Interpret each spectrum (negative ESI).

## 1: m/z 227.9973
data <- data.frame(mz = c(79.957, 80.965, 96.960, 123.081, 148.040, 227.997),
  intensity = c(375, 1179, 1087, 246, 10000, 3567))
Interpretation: C8H6NO5S-; most likely C8H7NO5S as [M-H]-. No structure assigned. Estimated probability 0.98.
Peak assignments: 80.965: HO3S- (loss of C8H5NO2); 96.960: HO4S- (loss of C8H5NO); 148.040: C8H6NO2- (loss of SO3); 227.997: precursor
Candidates for C8H7NO5S [M-H]-, with the chance of each: 0.24 (2-oxo-1,3-dihydroindol-5-yl) hydrogen sulfate, O=C1Cc2cc(OS(=O)(=O)O)ccc2N1; 0.06 (5-hydroxy-1H-indol-6-yl) hydrogen sulfate, O=S(=O)(O)Oc1cc2[nH]ccc2cc1O; 0.05 5,6-dihydroxyindole-1-sulfonic acid, O=S(=O)(O)n1ccc2cc(O)c(O)cc21; 0.65 none of these

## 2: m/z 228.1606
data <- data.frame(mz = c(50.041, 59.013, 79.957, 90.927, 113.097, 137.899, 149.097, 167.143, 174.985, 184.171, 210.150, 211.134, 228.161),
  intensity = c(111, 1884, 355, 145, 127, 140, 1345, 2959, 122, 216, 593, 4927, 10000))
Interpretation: C12H22NO3-; most likely C12H23NO3 as [M-H]-. No structure assigned. Class: Fatty Acyls. Estimated probability 0.98.
Peak assignments: 59.013: C2H3O2- (loss of C10H19NO); 149.097: C10H13O- (loss of C2H9NO2); 167.143: C11H19O- (loss of CH3NO2); 184.171: C11H22NO- (loss of CO2); 210.150: C12H20NO2- (loss of H2O); 211.134: C12H19O3- (loss of NH3); 228.161: precursor
Candidates for C12H23NO3 [M-H]-, with the chance of each: 0.17 12-amino-12-oxododecanoic acid, NC(=O)CCCCCCCCCCC(=O)O (in silico); 0.83 none of these

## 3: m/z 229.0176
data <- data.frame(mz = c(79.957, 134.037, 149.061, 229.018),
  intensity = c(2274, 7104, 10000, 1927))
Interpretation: C9H9O5S-; most likely C9H10O5S as [M-H]-. No structure assigned. Class: Organic sulfuric acids and derivatives. Estimated probability 1.00.
Peak assignments: 134.037: C8H6O2-•; 149.061: C9H9O2- (loss of SO3); 229.018: precursor
Candidates for C9H10O5S [M-H]-, with the chance of each: 0.49 4-vinylguaiacol sulfate, C=Cc1ccc(OS(=O)(=O)O)c(OC)c1; 0.51 none of these

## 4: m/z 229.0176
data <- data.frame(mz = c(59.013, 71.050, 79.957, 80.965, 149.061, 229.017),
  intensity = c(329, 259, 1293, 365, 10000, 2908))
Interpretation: C9H9O5S-; most likely C9H10O5S as [M-H]-. No structure assigned. Class: Organic sulfuric acids and derivatives. Estimated probability 0.99.
Peak assignments: 149.061: C9H9O2- (loss of SO3); 229.017: precursor
Candidates for C9H10O5S [M-H]-, with the chance of each: 0.14 [2-hydroxy-5-(prop-2-en-1-yl)phenyl]oxidanesulfonic acid, C=CCc1ccc(O)c(OS(=O)(=O)O)c1; 0.07 4-allylpyrocatechol sulfate, C=CCc1ccc(OS(=O)(=O)O)c(O)c1; 0.79 none of these

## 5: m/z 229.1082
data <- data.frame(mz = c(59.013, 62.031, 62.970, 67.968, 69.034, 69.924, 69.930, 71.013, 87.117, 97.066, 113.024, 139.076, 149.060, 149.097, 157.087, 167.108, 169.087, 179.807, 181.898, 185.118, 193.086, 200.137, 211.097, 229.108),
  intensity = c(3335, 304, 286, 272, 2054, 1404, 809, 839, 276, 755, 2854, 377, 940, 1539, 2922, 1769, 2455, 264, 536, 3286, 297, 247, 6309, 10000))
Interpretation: Ion formula C11H17O5-; adduct and structure open. Estimated probability 1.00.
Peak assignments: 59.013: C2H3O2- (loss of C9H14O3); 69.034: C4H5O- (loss of C7H12O4); 71.013: C3H3O2- (loss of C8H14O3); 97.066: C6H9O- (loss of C5H8O4); 113.024: C5H5O3- (loss of C6H12O2); 139.076: C8H11O2- (loss of C3H6O3); 149.060: C9H9O2- (loss of C2H8O3); 149.097: C10H13O- (loss of CH4O4); 157.087: C8H13O3- (loss of C3H4O2); 167.108: C10H15O2- (loss of CH2O3); 169.087: C9H13O3- (loss of C2H4O2); 185.118: C10H17O3- (loss of CO2); 193.086: C11H13O3- (loss of 2 H2O); 211.097: C11H15O4- (loss of H2O); 229.108: precursor

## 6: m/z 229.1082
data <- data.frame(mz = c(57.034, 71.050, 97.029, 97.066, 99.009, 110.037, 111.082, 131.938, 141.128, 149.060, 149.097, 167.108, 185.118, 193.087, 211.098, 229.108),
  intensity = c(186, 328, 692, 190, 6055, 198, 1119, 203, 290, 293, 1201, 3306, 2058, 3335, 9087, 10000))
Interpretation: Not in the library, but it fragments like 4-Oxododecanedioic acid (O=C(O)CCCCCCCC(=O)CCC(=O)O) offset by -14.0157 = -CH2. So [M-H]- of C11H18O5. Suggests one CH2 fewer (demethylated form or lower homolog).
Peak assignments: 57.034: C3H5O- (loss of C8H12O4); 71.050: C4H7O- (loss of C7H10O4); 97.029: C5H5O2- (loss of C6H12O3); 97.066: C6H9O- (loss of C5H8O4); 99.009: C4H3O3- (loss of C7H14O2); 111.082: C7H11O- (loss of C4H6O4); 141.128: C9H17O- (loss of C2O4); 149.097: C10H13O- (loss of CH4O4); 167.108: C10H15O2- (loss of CH2O3); 185.118: C10H17O3- (loss of CO2); 193.087: C11H13O3- (loss of 2 H2O); 211.098: C11H15O4- (loss of H2O); 229.108: precursor

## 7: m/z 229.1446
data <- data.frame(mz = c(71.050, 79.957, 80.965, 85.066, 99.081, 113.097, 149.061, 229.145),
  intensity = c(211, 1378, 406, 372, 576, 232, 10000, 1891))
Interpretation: C12H21O4-; most likely C12H22O4 as [M-H]-. No structure assigned. Estimated probability 0.92.
Peak assignments: 99.081: C6H11O- (loss of C6H10O3); 149.061: C9H9O2- (loss of C3H12O2); 229.145: precursor
Candidates for C12H22O4 [M-H]-, with the chance of each: 0.15 2-[5-(2-hydroxy-3-methylbutyl)oxolan-2-yl]propanoic acid, CC(C)C(O)CC1CCC(C(C)C(=O)O)O1; 0.85 none of these

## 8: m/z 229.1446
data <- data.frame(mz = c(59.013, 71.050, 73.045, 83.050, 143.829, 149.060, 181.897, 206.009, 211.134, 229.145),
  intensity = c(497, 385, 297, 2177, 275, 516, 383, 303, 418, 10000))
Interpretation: C12H21O4-; most likely C12H22O4 as [M-H]-. No structure assigned. Estimated probability 0.92.
Peak assignments: 59.013: C2H3O2- (loss of C10H18O2); 71.050: C4H7O- (loss of C8H14O3); 83.050: C5H7O- (loss of C7H14O3); 149.060: C9H9O2- (loss of C3H12O2); 211.134: C12H19O3- (loss of H2O); 229.145: precursor

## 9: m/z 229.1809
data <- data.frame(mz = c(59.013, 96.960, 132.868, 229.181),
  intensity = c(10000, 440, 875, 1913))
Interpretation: C13H25O3-; most likely C13H26O3 as [M-H]-. No structure assigned. Estimated probability 0.93.
Peak assignments: 59.013: C2H3O2- (loss of C11H22O); 229.181: precursor
Candidates for C13H26O3 [M-H]-, with the chance of each: 0.43 3-Hydroxytridecanoic acid, CCCCCCCCCCC(O)CC(=O)O; 0.57 none of these

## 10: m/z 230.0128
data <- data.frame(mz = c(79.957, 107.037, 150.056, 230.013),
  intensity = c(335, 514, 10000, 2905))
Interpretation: Best structure, with high confidence: Paracetamol sulfate, CC(=O)Nc1ccc(OS(=O)(=O)O)cc1 (C8H9NO5S, [M-H]-). Estimated probability 0.96.
Peak assignments: 150.056: C8H8NO2- (*Oc1ccc(NC(C)=O)cc1); 230.013: precursor
Candidates for C8H9NO5S [M-H]-, with the chance of each: 0.96 Paracetamol sulfate, CC(=O)Nc1ccc(OS(=O)(=O)O)cc1; 0.04 none of these

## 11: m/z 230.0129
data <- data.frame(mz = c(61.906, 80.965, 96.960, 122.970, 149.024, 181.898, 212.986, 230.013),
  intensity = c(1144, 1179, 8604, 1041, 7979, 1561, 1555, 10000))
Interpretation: C8H8NO5S-; most likely C8H9NO5S as [M-H]-. No structure assigned. Estimated probability 0.90.
Peak assignments: 80.965: HO3S- (loss of C8H7NO2); 96.960: HO4S- (loss of C8H7NO); 149.024: C8H5O3- (loss of H3NO2S); 212.986: C8H5O5S- (loss of NH3); 230.013: precursor

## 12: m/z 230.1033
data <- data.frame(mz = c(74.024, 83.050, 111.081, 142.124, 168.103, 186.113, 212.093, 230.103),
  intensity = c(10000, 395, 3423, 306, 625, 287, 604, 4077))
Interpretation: C10H17NO5, seen as [M-H]-. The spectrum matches Suberyl glycine, O=C(O)CCCCCCC(=O)NCC(=O)O (MSI level 2). A positional isomer or stereoisomer could give the same spectrum. (Carboxylic acids and derivatives).
Peak assignments: 74.024: C2H4NO2- glycinate; 83.050: C5H7O- (loss of C5H9NO4); 111.081: C7H11O- (loss of C3H5NO4); 142.124: C8H16NO- (loss of C2O4); 168.103: C9H14NO2- (loss of CH2O3); 186.113: C9H16NO3- (loss of CO2); 212.093: C10H14NO4- (loss of H2O); 230.103: precursor

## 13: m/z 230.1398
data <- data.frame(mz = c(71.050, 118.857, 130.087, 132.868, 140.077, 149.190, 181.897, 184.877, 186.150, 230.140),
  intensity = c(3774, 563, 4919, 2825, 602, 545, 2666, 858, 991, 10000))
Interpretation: C11H20NO4-; most likely C11H21NO4 as [M-H]-. No structure assigned. Class: Carboxylic acids and derivatives. Estimated probability 0.97.
Peak assignments: 71.050: C4H7O- (loss of C7H13NO3); 130.087: C6H12NO2- (loss of C5H8O2); 186.150: C10H20NO2- (loss of CO2); 230.140: precursor
Candidates for C11H21NO4 [M-H]-, with the chance of each: 0.28 CC(C)CC(NC(=O)C(O)C(C)C)C(=O)O; 0.08 2-(5-hydroxypentanoylamino)-4-methylpentanoic acid, CC(C)CC(NC(=O)CCCCO)C(=O)O; 0.64 none of these

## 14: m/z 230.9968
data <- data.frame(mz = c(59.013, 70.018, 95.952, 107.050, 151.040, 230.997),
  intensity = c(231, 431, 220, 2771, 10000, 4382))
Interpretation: C8H7O6S-; most likely C8H8O6S as [M-H]-. No structure assigned. Estimated probability 0.99.
Peak assignments: 107.050: C7H7O- (loss of CO5S); 151.040: C8H7O3- (loss of SO3); 230.997: precursor
Candidates for C8H8O6S [M-H]-, with the chance of each: 0.35 2-[4-(sulfooxy)phenyl]acetic acid, O=C(O)Cc1ccc(OS(=O)(=O)O)cc1; 0.04 3-Hydroxyphenylaceitic acid sulfate, O=C(O)Cc1cccc(OS(=O)(=O)O)c1; 0.61 none of these

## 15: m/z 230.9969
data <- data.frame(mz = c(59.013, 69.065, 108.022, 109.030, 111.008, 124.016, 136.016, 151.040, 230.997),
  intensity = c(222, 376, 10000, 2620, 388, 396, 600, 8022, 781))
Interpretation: C8H7O6S-; most likely C8H8O6S as [M-H]-. No structure assigned. Estimated probability 0.86.
Peak assignments: 108.022: C6H4O2-•; 109.030: C6H5O2- (loss of C2H2O4S); 151.040: C8H7O3- (loss of SO3); 230.997: precursor

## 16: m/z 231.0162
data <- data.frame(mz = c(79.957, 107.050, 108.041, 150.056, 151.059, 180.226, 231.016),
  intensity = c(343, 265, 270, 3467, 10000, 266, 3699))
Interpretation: No annotation.

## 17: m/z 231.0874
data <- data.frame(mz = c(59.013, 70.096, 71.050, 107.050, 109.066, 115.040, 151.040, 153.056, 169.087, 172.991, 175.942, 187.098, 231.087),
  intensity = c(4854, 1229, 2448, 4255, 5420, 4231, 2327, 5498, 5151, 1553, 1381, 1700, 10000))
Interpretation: Ion formula C10H15O6-; adduct and structure open. Estimated probability 1.00.
Peak assignments: 59.013: C2H3O2- (loss of C8H12O4); 71.050: C4H7O- (loss of C6H8O5); 107.050: C7H7O- (loss of C3H8O5); 109.066: C7H9O- (loss of C3H6O5); 115.040: C5H7O3- (loss of C5H8O3); 151.040: C8H7O3- (loss of C2H8O3); 153.056: C8H9O3- (loss of C2H6O3); 169.087: C9H13O3- (loss of CH2O3); 231.087: precursor

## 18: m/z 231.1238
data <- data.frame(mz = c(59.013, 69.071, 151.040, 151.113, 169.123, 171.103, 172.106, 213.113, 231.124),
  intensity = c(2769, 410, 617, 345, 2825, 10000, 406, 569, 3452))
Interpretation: Ion formula C11H19O5-; adduct and structure open. Class: Hydroxy acids and derivatives. Estimated probability 1.00.
Peak assignments: 59.013: C2H3O2- (loss of C9H16O3); 69.071: C5H9- (loss of C6H10O5); 151.040: C8H7O3- (loss of C3H12O2); 169.123: C10H17O2- (loss of CH2O3); 171.103: C9H15O3- (loss of C2H4O2); 213.113: C11H17O4- (loss of H2O); 231.124: precursor

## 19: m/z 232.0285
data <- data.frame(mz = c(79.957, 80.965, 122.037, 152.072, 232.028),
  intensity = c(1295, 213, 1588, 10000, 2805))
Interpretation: C8H10NO5S-; most likely C8H11NO5S as [M-H]-. No structure assigned. Class: Organic sulfuric acids and derivatives. Estimated probability 1.00.
Peak assignments: 122.037: C7H6O2-•; 152.072: C8H10NO2- (loss of SO3); 232.028: precursor
Candidates for C8H11NO5S [M-H]-, with the chance of each: 0.10 dopamine 4-O-sulfate, NCCc1ccc(OS(=O)(=O)O)c(O)c1; 0.08 dopamine 3-O-sulfate, NCCc1ccc(O)c(OS(=O)(=O)O)c1; 0.82 none of these

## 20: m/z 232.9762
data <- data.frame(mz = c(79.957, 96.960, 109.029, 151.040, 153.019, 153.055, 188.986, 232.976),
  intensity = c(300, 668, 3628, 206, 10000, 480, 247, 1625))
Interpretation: C7H5O7S-; most likely C7H6O7S as [M-H]-. No structure assigned. Class: Organic sulfuric acids and derivatives. Estimated probability 0.97.
Peak assignments: 96.960: HO4S- (loss of C7H4O3); 109.029: C6H5O2- (loss of CO5S); 153.019: C7H5O4- (loss of SO3); 232.976: precursor
Candidates for C7H6O7S [M-H]-, with the chance of each: 0.37 3,5-Dihydroxybenzoic acid sulfate, O=C(O)c1cc(O)cc(OS(=O)(=O)O)c1; 0.05 4-Hydroxy-3-(sulfooxy)benzoic acid, O=C(O)c1ccc(O)c(OS(=O)(=O)O)c1; 0.04 O=C(O)c1ccc(OS(=O)(=O)O)c(O)c1; 0.54 none of these
